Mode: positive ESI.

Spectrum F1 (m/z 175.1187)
60.0559 / 23,
70.0654 / 100 (C4H8N+),
71.0488 / 3 (C4H7O+),
72.0810 / 5 (C4H10N+),
116.0705 / 12 (C5H10NO2+ from *CCCC(N)C(=O)O),
130.0974 / 7 (C5H12N3O+ (loss of CH3NO))
What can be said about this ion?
[M+H]+ of Arginine (C6H14N4O2); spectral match. N=C(N)NCCCC(N)C(=O)O. (Carboxylic acids and derivatives). RT 44.7 min.

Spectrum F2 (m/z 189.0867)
44.0500 / 5 (C2H6N+),
56.0499 / 100 (C3H6N+),
58.0648 / 4,
70.0654 / 9 (C4H8N+),
74.0600 / 10 (C3H8NO+),
85.0751 / 5 (C4H9N2+),
102.0547 / 93 (C4H8NO2+ (loss of C3H5NO2)),
114.0533 / 6,
132.0647 / 4 (C5H10NO3+ (loss of C2H3NO))
Which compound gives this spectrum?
C7H13N2O4+; most likely C7H12N2O4 as [M+H]+. No structure assigned. Likely class: Carboxylic acids and derivatives. RT 59.5 min.
Candidates for C7H12N2O4 [M+H]+, with the chance of each: 2-[3-(carboxymethyl)imidazolidin-1-yl]acetic acid, O=C(O)CN1CCN(CC(=O)O)C1: 0.36 | other: 0.64

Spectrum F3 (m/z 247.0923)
58.0642 / 8 (C3H8N+),
74.0602 / 21 (C3H8NO+),
86.0595 / 21 (C4H8NO+),
97.0753 / 9 (C5H9N2+),
102.0546 / 13 (C4H8NO2+),
104.0707 / 15 (C4H10NO2+),
114.0527 / 39,
124.0848 / 16,
132.0659 / 99 (C5H10NO3+),
143.0819 / 5 (C6H11N2O2+),
158.1069 / 3,
160.0594 / 100 (C6H10NO4+ (loss of C3H5NO2)),
161.0643 / 4,
188.0748 / 9
What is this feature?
Composition C9H15N2O6+; not identified further. Likely class: Carboxylic acids and derivatives. RT 58.0 min.
Candidates, with the chance of each: O=C(O)CN(CO)CCN(CC(=O)O)CC(=O)O as [M+H-H2O]+: 0.17 | C=[N+](CCN(CC(=O)O)CC(=O)O)CC(=O)O as [M]+: 0.06 | other: 0.77

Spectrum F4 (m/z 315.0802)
72.0809 / 2 (C4H10N+),
124.0363 / 1,
136.0345 / 1,
137.1026 / 1,
138.0524 / 1 (C5H9NNaO2+),
154.0107 / 1 (C4H5NNaO4+),
156.0240 / 1,
165.0870 / 1,
182.0422 / 12 (C6H9NNaO4+),
211.0682 / 1,
225.0764 / 1,
239.0609 / 2,
255.0460 / 1,
256.0631 / 1,
257.0736 / 11 (C8H14N2NaO6+ (loss of C2H2O2)),
258.0782 / 1,
315.0792 / 100 (C10H16N2NaO8+ precursor)
Annotation?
Neutral formula C10H16N2O8 ([M+Na]+); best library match EDTA, SMILES O=C(O)CN(CCN(CC(=O)O)CC(=O)O)CC(=O)O. Belongs to Carboxylic acids and derivatives. RT 59.5 min.

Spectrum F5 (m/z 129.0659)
44.0500 / 18 (C2H6N+ (loss of C3H3NO2)),
56.0502 / 25 (C3H6N+ (loss of C2H3NO2)),
57.0437 / 4 (C2H5N2+ (loss of C3H4O2)),
68.0506 / 4,
72.0449 / 31 (C3H6NO+ (loss of C2H3NO)),
73.0773 / 13,
83.0605 / 29 (C4H7N2+ (loss of CH2O2)),
84.0683 / 66,
101.0675 / 7,
111.0532 / 3,
129.0651 / 100 (C5H9N2O2+ precursor)
Best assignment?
C5H9N2O2+; most likely C5H8N2O2 as [M+H]+. No structure assigned. Likely class: Carboxylic acids and derivatives. RT 59.9 min.
Candidates for C5H8N2O2 [M+H]+, with the chance of each: 2-(4,5-dihydroimidazol-1-yl)acetic acid, O=C(O)CN1C=NCC1 (in silico): 0.13 | 1,2,3,6-tetrahydropyrazine-5-carboxylic acid, O=C(O)C1=NCCNC1: 0.05 | 3-methyl-4,5-dihydroimidazole-4-carboxylic acid, CN1C=NCC1C(=O)O: 0.04 | 1-methyl-4,5-dihydroimidazole-4-carboxylic acid, CN1C=NC(C(=O)O)C1: 0.04 | other: 0.74

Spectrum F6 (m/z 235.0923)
45.0341 / 8,
56.0497 / 56 (C3H6N+),
58.0650 / 9,
60.0658 / 4,
74.0595 / 6 (C3H8NO+),
86.0596 / 16 (C4H8NO+),
88.0398 / 16 (C3H6NO2+),
102.0547 / 100 (C4H8NO2+),
104.0707 / 12 (C4H10NO2+),
114.0535 / 13,
131.9935 / 7,
132.0647 / 43 (C5H10NO3+),
133.0983 / 4,
143.0763 / 4,
146.0469 / 4,
160.0627 / 5,
177.1414 / 4,
189.0860 / 15 (C7H13N2O4+ (loss of CH2O2))
Best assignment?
Level 3: related to the [M+H]+ ion of EDTA, O=C(O)CN(CCN(CC(=O)O)CC(=O)O)CC(=O)O, with -C2H2O2 (-58.0055 Da). Formula C8H14N2O6, [M+H]+. The link is tentative. RT 60.8 min.

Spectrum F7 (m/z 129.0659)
42.0344 / 15 (C2H4N+ (loss of C3H5NO2)),
44.0505 / 21,
56.0500 / 40 (C3H6N+ (loss of C2H3NO2)),
58.0289 / 15 (C2H4NO+ (loss of C3H5NO)),
72.0451 / 47 (C3H6NO+ (loss of C2H3NO)),
73.0762 / 26 (C3H9N2+ (loss of C2O2)),
83.0605 / 44 (C4H7N2+ (loss of CH2O2)),
84.0468 / 8,
84.0682 / 67,
102.0555 / 5 (C4H8NO2+ (loss of HCN)),
129.0645 / 100 (C5H9N2O2+ precursor)
Best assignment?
C5H9N2O2+; most likely C5H8N2O2 as [M+H]+. No structure assigned. Likely class: Carboxylic acids and derivatives. RT 60.4 min.
Candidates for C5H8N2O2 [M+H]+, with the chance of each: 2-(4,5-dihydroimidazol-1-yl)acetic acid, O=C(O)CN1C=NCC1 (in silico): 0.13 | 1,2,3,6-tetrahydropyrazine-5-carboxylic acid, O=C(O)C1=NCCNC1: 0.05 | 3-methyl-4,5-dihydroimidazole-4-carboxylic acid, CN1C=NCC1C(=O)O: 0.04 | 1-methyl-4,5-dihydroimidazole-4-carboxylic acid, CN1C=NC(C(=O)O)C1: 0.04 | other: 0.74

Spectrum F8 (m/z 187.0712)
42.0339 / 1 (C2H4N+),
44.0498 / 3 (C2H6N+),
56.0500 / 5 (C3H6N+),
58.0649 / 1 (C3H8N+),
68.0485 / 1,
70.0653 / 4 (C4H8N+),
72.0441 / 1 (C3H6NO+),
75.0981 / 1,
83.0607 / 5 (C4H7N2+),
84.0443 / 1 (C4H6NO+),
84.0678 / 1,
85.0763 / 4 (C4H9N2+),
87.0921 / 1 (C4H11N2+ (loss of C3O4)),
96.0686 / 1,
97.0759 / 13 (C5H9N2+ (loss of C2H2O4)),
102.0551 / 4 (C4H8NO2+ (loss of C3H3NO2)),
113.0703 / 2 (C5H9N2O+ (loss of C2H2O3)),
129.0670 / 1,
130.0496 / 12 (C5H8NO3+ (loss of C2H3NO)),
131.0815 / 3 (C5H11N2O2+ (loss of C2O2)),
131.1616 / 2,
142.0735 / 11,
143.0825 / 1,
169.0599 / 1 (C7H9N2O3+ (loss of H2O)),
187.0707 / 100 (C7H11N2O4+ precursor)
Annotation?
Composition C7H11N2O4+; not identified further. Likely class: Carboxylic acids and derivatives. RT 60.1 min.

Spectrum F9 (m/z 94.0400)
40.0185 / 33 (C2H2N+ (loss of C2H2N2)),
41.0391 / 9,
52.0184 / 26 (C3H2N+ (loss of CH2N2)),
67.0292 / 100 (C3H3N2+ (loss of HCN)),
94.0399 / 62 (C4H4N3+ precursor)
What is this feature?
C4H4N3+; most likely C4H3N3 as [M+H]+. No structure assigned. RT 61.8 min.
Candidates for C4H3N3 [M+H]+, with the chance of each: 1H-imidazole-5-carbonitrile, N#Cc1cnc[nH]1: 0.08 | 2-(aminomethylidene)propanedinitrile, N#CC(C#N)=CN: 0.07 | other: 0.85

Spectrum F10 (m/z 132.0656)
42.0344 / 62 (C2H4N+ (loss of C3H6O3)),
45.0342 / 100 (C2H5O+ (loss of C3H5NO2)),
56.0499 / 88 (C3H6N+ (loss of C2H4O3)),
58.0659 / 11 (C3H8N+ (loss of C2H2O3)),
60.0448 / 18 (C2H6NO+ (loss of C3H4O2)),
74.0603 / 70 (C3H8NO+ (loss of C2H2O2)),
86.0598 / 11 (C4H8NO+ (loss of CH2O2))
Which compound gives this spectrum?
Composition C5H10NO3+; not identified further. RT 60.0 min.

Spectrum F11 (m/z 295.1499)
68.0494 / 7 (C4H6N+),
69.0337 / 9 (C4H5O+),
70.0651 / 50 (C4H8N+),
72.0809 / 33 (C4H10N+),
82.0648 / 6 (C5H8N+),
96.0446 / 10 (C5H6NO+),
96.0786 / 8,
111.0426 / 16,
114.0549 / 33 (C5H8NO2+),
115.0862 / 24 (C5H11N2O+),
116.0704 / 100 (C5H10NO2+),
128.0701 / 29 (C6H10NO2+),
133.0960 / 9 (C5H13N2O2+),
144.0616 / 12,
146.0797 / 12,
148.0714 / 6,
162.0722 / 7,
164.0912 / 11 (C6H14NO4+),
193.0955 / 33,
198.1121 / 28 (C10H16NO3+ (loss of CH7NO4)),
205.0970 / 5 (C11H13N2O2+ (loss of H10O5)),
211.1064 / 8 (C10H15N2O3+ (loss of CH8O4)),
232.1144 / 25,
241.1168 / 18 (C11H17N2O4+ (loss of 3 H2O)),
242.0995 / 62,
259.1288 / 49 (C11H19N2O5+ (loss of 2 H2O)),
260.1119 / 50 (C11H18NO6+ (loss of H2O + NH3)),
277.1383 / 26 (C11H21N2O6+ (loss of H2O))
What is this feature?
C11H23N2O7+; most likely C11H22N2O7 as [M+H]+. No structure assigned. Likely class: Carboxylic acids and derivatives. RT 56.9 min.
Candidates for C11H22N2O7 [M+H]+, with the chance of each: NCCCC(NCC(=O)C(O)C(O)C(O)CO)C(=O)O: 0.15 | NC(CCCNCC(=O)C(O)C(O)C(O)CO)C(=O)O (in silico): 0.12 | NC(CCCNCC1(O)OCC(O)C(O)C1O)C(=O)O: 0.04 | other: 0.69

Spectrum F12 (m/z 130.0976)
41.0384 / 5 (C3H5+ (loss of C2H7N3O)),
43.0294 / 9,
43.0549 / 100 (C3H7+ (loss of C2H5N3O)),
57.0704 / 23 (C4H9+ (loss of CH3N3O)),
60.0559 / 25,
70.0656 / 48 (C4H8N+ (loss of CH4N2O)),
71.0488 / 47 (C4H7O+ (loss of CH5N3)),
73.0620 / 6,
82.0625 / 4
Identity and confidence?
C5H12N3O+; most likely C5H11N3O as [M+H]+. No structure assigned. RT 45.0 min.
Candidates, with the chance of each: 4-guanidinobutanal, N=C(N)NCCCC=O as [M+H]+: 0.34 | 1-(diaminomethylidene)pyrrolidin-1-ium-2-ol, NC(N)=[N+]1CCCC1O as [M+H]+: 0.11 | other: 0.55

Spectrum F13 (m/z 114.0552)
41.0386 / 5 (C3H5+ (loss of C2H3NO2)),
42.0338 / 5 (C2H4N+ (loss of C3H4O2)),
56.0498 / 100 (C3H6N+ (loss of C2H2O2)),
58.0290 / 13 (C2H4NO+ (loss of C3H4O)),
59.0134 / 19 (C2H3O2+ (loss of C3H5N)),
86.0605 / 21 (C4H8NO+ (loss of CO))
What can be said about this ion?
Composition C5H8NO2+; not identified further. May be an in-source fragment. RT 59.5 min.

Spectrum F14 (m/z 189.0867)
44.0489 / 4,
56.0498 / 97 (C3H6N+),
57.0533 / 6,
58.0656 / 10 (C3H8N+),
70.0656 / 9 (C4H8N+),
74.0605 / 14 (C3H8NO+),
85.0754 / 7 (C4H9N2+),
102.0551 / 100 (C4H8NO2+ (loss of C3H5NO2)),
114.0580 / 4,
130.0744 / 11
Annotation?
Composition C7H13N2O4+; not identified further. Likely class: Carboxylic acids and derivatives. May be an in-source fragment. RT 60.2 min.

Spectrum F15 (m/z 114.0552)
41.0387 / 14 (C3H5+ (loss of C2H3NO2)),
42.0348 / 12 (C2H4N+ (loss of C3H4O2)),
44.0490 / 5 (C2H6N+ (loss of C3H2O2)),
54.0341 / 7 (C3H4N+ (loss of C2H4O2)),
56.0494 / 100 (C3H6N+ (loss of C2H2O2)),
58.0297 / 17 (C2H4NO+ (loss of C3H4O)),
59.0129 / 36 (C2H3O2+ (loss of C3H5N)),
68.0507 / 4,
69.0686 / 12,
86.0600 / 23 (C4H8NO+ (loss of CO))
Which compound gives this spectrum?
Composition C5H8NO2+; not identified further. May be an in-source fragment. RT 58.0 min.

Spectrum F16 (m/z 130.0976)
41.0388 / 46 (C3H5+ (loss of C2H7N3O)),
43.0546 / 100 (C3H7+ (loss of C2H5N3O)),
44.0501 / 6 (C2H6N+ (loss of C3H6N2O)),
56.0505 / 16,
57.0696 / 37 (C4H9+ (loss of CH3N3O)),
58.0657 / 11 (C3H8N+ (loss of C2H4N2O)),
60.0554 / 34,
68.0479 / 4,
70.0650 / 80 (C4H8N+ (loss of CH4N2O)),
71.0493 / 71 (C4H7O+ (loss of CH5N3)),
74.0928 / 3,
84.0441 / 16 (C4H6NO+ (loss of CH6N2)),
84.0782 / 7,
130.0970 / 3 (C5H12N3O+ precursor)
What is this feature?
C5H12N3O+; most likely C5H11N3O as [M+H]+. No structure assigned. RT 44.5 min.
Candidates, with the chance of each: 4-guanidinobutanal, N=C(N)NCCCC=O as [M+H]+: 0.34 | 1-(diaminomethylidene)pyrrolidin-1-ium-2-ol, NC(N)=[N+]1CCCC1O as [M+H]+: 0.11 | other: 0.55

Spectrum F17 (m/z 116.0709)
42.0347 / 80 (C2H4N+ (loss of C3H6O2)),
42.0631 / 4,
44.0501 / 100 (C2H6N+ (loss of C3H4O2)),
45.0327 / 6 (C2H5O+ (loss of C3H5NO)),
55.0274 / 6,
55.9364 / 6,
56.0486 / 21 (C3H6N+ (loss of C2H4O2)),
57.0581 / 14,
58.0646 / 9 (C3H8N+ (loss of C2H2O2)),
70.0657 / 81 (C4H8N+ (loss of CH2O2)),
71.0724 / 16
What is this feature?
Composition C5H10NO2+; not identified further. RT 58.3 min.

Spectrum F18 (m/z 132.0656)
42.0342 / 52 (C2H4N+ (loss of C3H6O3)),
45.0341 / 73 (C2H5O+ (loss of C3H5NO2)),
56.0499 / 100 (C3H6N+ (loss of C2H4O3)),
57.0578 / 4,
58.0655 / 7 (C3H8N+ (loss of C2H2O3)),
60.0449 / 19 (C2H6NO+ (loss of C3H4O2)),
62.9293 / 18,
74.0602 / 58 (C3H8NO+ (loss of C2H2O2)),
86.0599 / 10 (C4H8NO+ (loss of CH2O2)),
86.0960 / 4,
88.0391 / 3,
102.0556 / 7 (C4H8NO2+ (loss of CH2O))
Identity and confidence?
Composition C5H10NO3+; not identified further. RT 59.4 min.

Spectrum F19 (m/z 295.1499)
68.0482 / 10,
69.0337 / 20 (C4H5O+),
70.0649 / 42 (C4H8N+),
72.0807 / 31 (C4H10N+),
83.0486 / 14 (C5H7O+),
96.0404 / 8,
100.0764 / 13 (C5H10NO+),
109.0279 / 9 (C6H5O2+),
112.0486 / 7,
114.0553 / 15 (C5H8NO2+),
116.0702 / 59 (C5H10NO2+),
128.0675 / 12,
133.0968 / 17 (C5H13N2O2+),
143.0831 / 9,
144.0651 / 9 (C6H10NO3+),
154.0872 / 8,
172.0941 / 8,
193.0973 / 15 (C10H13N2O2+),
194.0814 / 7 (C10H12NO3+),
198.1095 / 23,
214.1041 / 21,
232.1162 / 32,
241.1171 / 9 (C11H17N2O4+ (loss of 3 H2O)),
242.1012 / 100 (C11H16NO5+ (loss of 2 H2O + NH3)),
259.1268 / 83,
260.1139 / 42 (C11H18NO6+ (loss of H2O + NH3)),
277.1378 / 11 (C11H21N2O6+ (loss of H2O)),
295.1500 / 18 (C11H23N2O7+ precursor)
Best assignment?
C11H23N2O7+; most likely C11H22N2O7 as [M+H]+. No structure assigned. Likely class: Carboxylic acids and derivatives. RT 57.4 min.
Candidates for C11H22N2O7 [M+H]+, with the chance of each: NCCCC(NCC(=O)C(O)C(O)C(O)CO)C(=O)O: 0.15 | NC(CCCNCC(=O)C(O)C(O)C(O)CO)C(=O)O (in silico): 0.12 | NC(CCCNCC1(O)OCC(O)C(O)C1O)C(=O)O: 0.04 | other: 0.69

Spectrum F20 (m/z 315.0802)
56.0499 / 8 (C3H6N+),
66.0304 / 1 (C2H5NNa+),
90.0532 / 1,
137.1028 / 4,
154.0105 / 3 (C4H5NNaO4+),
154.0489 / 4 (C7H8NO3+),
163.0719 / 3,
181.0957 / 1,
182.0428 / 19 (C6H9NNaO4+),
208.1706 / 3,
239.0642 / 3 (C8H12N2NaO5+ (loss of C2H4O3)),
247.0929 / 1 (C9H15N2O6+ from *CN(CCN(CC(=O)O)CC(=O)O)CC(=O)O),
257.0763 / 16 (C10H13N2O6+ (loss of H3NaO2)),
271.0881 / 1,
315.0791 / 100 (C10H16N2NaO8+ precursor)
Annotation?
[M+Na]+ of C10H16N2O8: EDTA, O=C(O)CN(CCN(CC(=O)O)CC(=O)O)CC(=O)O. Likely class: Carboxylic acids and derivatives. RT 52.4 min.
Candidates for C10H16N2O8 [M+Na]+, with the chance of each: EDTA, O=C(O)CN(CCN(CC(=O)O)CC(=O)O)CC(=O)O: 0.91 | other: 0.09

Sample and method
Species: Homo sapiens
Mass spectrometer: 6545 Q-TOF LC/MS
Study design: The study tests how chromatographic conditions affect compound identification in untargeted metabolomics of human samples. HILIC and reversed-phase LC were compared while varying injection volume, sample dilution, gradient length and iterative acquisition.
Sample: dose: 10 uL injection
Study: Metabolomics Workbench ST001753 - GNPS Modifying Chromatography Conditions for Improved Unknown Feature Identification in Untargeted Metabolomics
